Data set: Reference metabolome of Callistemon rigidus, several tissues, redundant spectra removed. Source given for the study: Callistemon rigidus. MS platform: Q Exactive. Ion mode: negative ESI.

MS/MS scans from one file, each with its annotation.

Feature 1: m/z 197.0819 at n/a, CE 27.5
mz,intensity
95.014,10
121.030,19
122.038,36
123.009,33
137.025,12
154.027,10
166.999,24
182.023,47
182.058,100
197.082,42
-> The ion is C10H13O4-. Likely class: Phenols. (p = 1.00).
Peak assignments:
197.082: precursor
182.058: C9H10O4-•
154.027: C7H6O4-•
137.025: C7H5O3- (loss of C3H8O)
122.038: C7H6O2-•
121.030: C7H5O2- (loss of C3H8O2)
95.014: C5H3O2-

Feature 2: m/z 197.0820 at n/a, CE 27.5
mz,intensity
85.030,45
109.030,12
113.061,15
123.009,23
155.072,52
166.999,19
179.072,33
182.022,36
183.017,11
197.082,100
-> The ion is C10H13O4-. (p = 1.00).
Peak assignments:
197.082: precursor
179.072: C10H11O3- (loss of H2O)
155.072: C8H11O3- (loss of C2H2O)
113.061: C6H9O2- (loss of C4H4O2)
109.030: C6H5O2- (loss of C4H8O2)
85.030: C4H5O2-

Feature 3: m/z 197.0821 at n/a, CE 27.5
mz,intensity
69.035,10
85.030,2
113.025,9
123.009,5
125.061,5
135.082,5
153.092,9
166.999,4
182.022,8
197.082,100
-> The ion is C10H13O4-. (p = 1.00).
Peak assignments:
197.082: precursor
153.092: C9H13O2- (loss of CO2)
135.082: C9H11O- (loss of CH2O3)
125.061: C7H9O2- (loss of C3H4O2)
113.025: C5H5O3- (loss of C5H8O)
85.030: C4H5O2-
69.035: C4H5O-

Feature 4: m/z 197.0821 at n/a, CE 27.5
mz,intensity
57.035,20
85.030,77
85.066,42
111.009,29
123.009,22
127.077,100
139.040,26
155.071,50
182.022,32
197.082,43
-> The ion is C10H13O4-. (p = 1.00).
Peak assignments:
197.082: precursor
155.071: C8H11O3- (loss of C2H2O)
139.040: C7H7O3- (loss of C3H6O)
127.077: C7H11O2- (loss of C3H2O2)
111.009: C5H3O3- (loss of C5H10O)
85.066: C5H9O-
85.030: C4H5O2-
57.035: C3H5O-

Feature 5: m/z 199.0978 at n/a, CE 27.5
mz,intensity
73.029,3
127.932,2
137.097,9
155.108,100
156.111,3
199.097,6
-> Ion C10H15O4-, likely [M-H]- of C10H16O4; structure open. (p = 1.00).
Peak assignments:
199.097: precursor
155.108: C9H15O2- (loss of CO2)
137.097: C9H13O- (loss of CH2O3)
Candidates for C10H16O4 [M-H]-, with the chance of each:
2,7-dimethyloct-4-enedioic acid, CC(CC=CCC(C)C(=O)O)C(=O)O (11%)
2,6R-Dimethyl-2E-octen-1,8-dioic acid, CC(=CCCC(C)CC(=O)O)C(=O)O (7%)
something else (82%)

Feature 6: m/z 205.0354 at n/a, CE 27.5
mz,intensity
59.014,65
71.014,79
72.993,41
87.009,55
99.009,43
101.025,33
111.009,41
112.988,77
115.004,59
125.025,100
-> The ion is C7H9O7-. (p = 1.00).
Peak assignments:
125.025: C6H5O3- (loss of CH4O4)
115.004: C4H3O4- (loss of C3H6O3)
112.988: C4HO4- (loss of C3H8O3)
111.009: C5H3O3- (loss of C2H6O4)
101.025: C4H5O3-
99.009: C4H3O3-
87.009: C3H3O3-
72.993: C2HO3-
71.014: C3H3O2-
59.014: C2H3O2-

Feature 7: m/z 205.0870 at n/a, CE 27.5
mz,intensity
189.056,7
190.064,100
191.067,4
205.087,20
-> The ion is C12H13O3-. (p = 1.00).
Peak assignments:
205.087: precursor
190.064: C11H10O3-•
189.056: C11H9O3- (loss of CH4)

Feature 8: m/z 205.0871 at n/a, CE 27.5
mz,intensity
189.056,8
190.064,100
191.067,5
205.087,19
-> The ion is C12H13O3-. (p = 1.00).
Peak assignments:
205.087: precursor
190.064: C11H10O3-•
189.056: C11H9O3- (loss of CH4)

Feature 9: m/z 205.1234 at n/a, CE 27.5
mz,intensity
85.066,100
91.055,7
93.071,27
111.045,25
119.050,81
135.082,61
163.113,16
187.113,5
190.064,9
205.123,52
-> The ion is C13H17O2-. (p = 1.00).
Peak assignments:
205.123: precursor
187.113: C13H15O- (loss of H2O)
163.113: C11H15O- (loss of C2H2O)
135.082: C9H11O- (loss of C4H6O)
119.050: C8H7O- (loss of C5H10O)
111.045: C6H7O2- (loss of C7H10)
93.071: C7H9-
91.055: C7H7-
85.066: C5H9O-

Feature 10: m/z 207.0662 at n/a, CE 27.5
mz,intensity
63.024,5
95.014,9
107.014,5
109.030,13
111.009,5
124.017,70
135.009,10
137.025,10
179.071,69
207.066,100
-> The ion is C11H11O4-. (p = 0.99).
Peak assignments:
207.066: precursor
179.071: C10H11O3- (loss of CO)
137.025: C7H5O3- (loss of C4H6O)
124.017: C6H4O3-•
111.009: C5H3O3- (loss of C6H8O)
109.030: C6H5O2- (loss of C5H6O2)
95.014: C5H3O2-
63.024: C5H3-

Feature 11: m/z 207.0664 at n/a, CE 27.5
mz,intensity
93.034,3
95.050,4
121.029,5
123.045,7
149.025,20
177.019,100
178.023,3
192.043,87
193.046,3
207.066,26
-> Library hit: Sinapaldehyde; C11H12O4; [M-H]-; COc1cc(C=CC=O)cc(OC)c1O. Class: Benzenoids > Phenols.
Peak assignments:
207.066: precursor
192.043: C10H8O4-•
177.019: C9H5O4- (loss of C2H6)
149.025: C8H5O3- (loss of C3H6O)
123.045: C7H7O2- (loss of C4H4O2)
121.029: C7H5O2- (loss of C4H6O2)

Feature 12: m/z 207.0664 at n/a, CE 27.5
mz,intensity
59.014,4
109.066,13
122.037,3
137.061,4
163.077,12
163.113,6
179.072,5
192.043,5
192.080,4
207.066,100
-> The ion is C11H11O4-. (p = 1.00).
Peak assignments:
207.066: precursor
192.043: C10H8O4-•
179.072: C10H11O3- (loss of CO)
163.077: C10H11O2- (loss of CO2)
137.061: C8H9O2- (loss of C3H2O2)
122.037: C7H6O2-•
109.066: C7H9O- (loss of C4H2O3)
59.014: C2H3O2-

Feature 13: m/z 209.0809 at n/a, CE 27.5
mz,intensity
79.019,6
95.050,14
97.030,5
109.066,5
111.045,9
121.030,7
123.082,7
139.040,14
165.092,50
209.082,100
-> The ion is C11H13O4-. Likely class: Organooxygen compounds. (p = 1.00).
Peak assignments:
209.082: precursor
165.092: C10H13O2- (loss of CO2)
139.040: C7H7O3- (loss of C4H6O)
123.082: C8H11O- (loss of C3H2O3)
121.030: C7H5O2- (loss of C4H8O2)
111.045: C6H7O2- (loss of C5H6O2)
109.066: C7H9O-
97.030: C5H5O2-
95.050: C6H7O-
79.019: C5H3O-

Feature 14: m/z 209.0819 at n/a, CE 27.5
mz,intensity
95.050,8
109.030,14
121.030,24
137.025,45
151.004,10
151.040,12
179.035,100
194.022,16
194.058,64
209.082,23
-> The ion is C11H13O4-. (p = 1.00).
Peak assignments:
209.082: precursor
194.058: C10H10O4-•
179.035: C9H7O4- (loss of C2H6)
151.040: C8H7O3- (loss of C3H6O)
137.025: C7H5O3- (loss of C4H8O)
121.030: C7H5O2- (loss of C4H8O2)
109.030: C6H5O2-
95.050: C6H7O-

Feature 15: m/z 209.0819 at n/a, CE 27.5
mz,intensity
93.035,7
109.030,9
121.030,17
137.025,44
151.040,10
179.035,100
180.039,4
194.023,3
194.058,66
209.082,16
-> The ion is C11H13O4-. (p = 1.00).
Peak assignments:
209.082: precursor
194.058: C10H10O4-•
179.035: C9H7O4- (loss of C2H6)
151.040: C8H7O3- (loss of C3H6O)
137.025: C7H5O3- (loss of C4H8O)
121.030: C7H5O2- (loss of C4H8O2)
109.030: C6H5O2-
93.035: C6H5O-

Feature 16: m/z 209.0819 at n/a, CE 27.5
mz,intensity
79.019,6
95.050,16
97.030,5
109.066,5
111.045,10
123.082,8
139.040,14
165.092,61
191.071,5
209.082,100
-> The ion is C11H13O4-. Likely class: Organooxygen compounds. (p = 1.00).
Peak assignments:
209.082: precursor
191.071: C11H11O3- (loss of H2O)
165.092: C10H13O2- (loss of CO2)
139.040: C7H7O3- (loss of C4H6O)
123.082: C8H11O- (loss of C3H2O3)
111.045: C6H7O2- (loss of C5H6O2)
109.066: C7H9O-
97.030: C5H5O2-
95.050: C6H7O-
79.019: C5H3O-

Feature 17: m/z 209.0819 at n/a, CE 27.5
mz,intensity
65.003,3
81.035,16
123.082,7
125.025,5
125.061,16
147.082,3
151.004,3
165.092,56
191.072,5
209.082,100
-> The ion is C11H13O4-. Likely class: Organooxygen compounds. (p = 1.00).
Peak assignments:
209.082: precursor
191.072: C11H11O3- (loss of H2O)
165.092: C10H13O2- (loss of CO2)
147.082: C10H11O- (loss of CH2O3)
125.061: C7H9O2- (loss of C4H4O2)
125.025: C6H5O3- (loss of C5H8O)
123.082: C8H11O- (loss of C3H2O3)
81.035: C5H5O-
65.003: C4HO-

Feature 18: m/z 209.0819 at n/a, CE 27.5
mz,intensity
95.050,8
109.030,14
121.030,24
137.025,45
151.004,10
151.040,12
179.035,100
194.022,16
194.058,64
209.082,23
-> The ion is C11H13O4-. (p = 1.00).
Peak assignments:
209.082: precursor
194.058: C10H10O4-•
179.035: C9H7O4- (loss of C2H6)
151.040: C8H7O3- (loss of C3H6O)
137.025: C7H5O3- (loss of C4H8O)
121.030: C7H5O2- (loss of C4H8O2)
109.030: C6H5O2-
95.050: C6H7O-

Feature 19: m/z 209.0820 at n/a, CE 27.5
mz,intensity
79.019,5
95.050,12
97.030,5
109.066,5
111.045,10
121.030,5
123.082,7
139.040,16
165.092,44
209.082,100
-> The ion is C11H13O4-. Likely class: Organooxygen compounds. (p = 1.00).
Peak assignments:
209.082: precursor
165.092: C10H13O2- (loss of CO2)
139.040: C7H7O3- (loss of C4H6O)
123.082: C8H11O- (loss of C3H2O3)
121.030: C7H5O2- (loss of C4H8O2)
111.045: C6H7O2- (loss of C5H6O2)
109.066: C7H9O-
97.030: C5H5O2-
95.050: C6H7O-
79.019: C5H3O-

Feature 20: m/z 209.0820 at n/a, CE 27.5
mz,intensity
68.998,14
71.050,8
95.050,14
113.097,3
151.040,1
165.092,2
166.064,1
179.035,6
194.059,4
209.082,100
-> The ion is C11H13O4-. (p = 1.00).
Peak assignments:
209.082: precursor
194.059: C10H10O4-•
179.035: C9H7O4- (loss of C2H6)
165.092: C10H13O2- (loss of CO2)
151.040: C8H7O3- (loss of C3H6O)
95.050: C6H7O-
71.050: C4H7O-
68.998: C3HO2-
